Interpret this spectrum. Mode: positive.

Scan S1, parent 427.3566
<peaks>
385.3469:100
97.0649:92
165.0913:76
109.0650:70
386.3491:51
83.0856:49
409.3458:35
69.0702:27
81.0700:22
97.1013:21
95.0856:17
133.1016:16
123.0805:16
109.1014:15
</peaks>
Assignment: Ion formula C29H47O2+; adduct and structure open. It comes off at 7.4 min.
Assigned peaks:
- m/z 69.0702 C5H9+
- m/z 81.0700 C6H9+
- m/z 83.0856 C6H11+
- m/z 95.0856 C7H11+
- m/z 97.0649 C6H9O+
- m/z 97.1013 C7H13+
- m/z 109.0650 C7H9O+
- m/z 109.1014 C8H13+
- m/z 123.0805 C8H11O+
- m/z 133.1016 C10H13+
- m/z 165.0913 C10H13O2+
- m/z 385.3469 C27H45O+ (C2H2O lost)

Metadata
Sample origin: Homo sapiens
MS platform: Q Exactive
Study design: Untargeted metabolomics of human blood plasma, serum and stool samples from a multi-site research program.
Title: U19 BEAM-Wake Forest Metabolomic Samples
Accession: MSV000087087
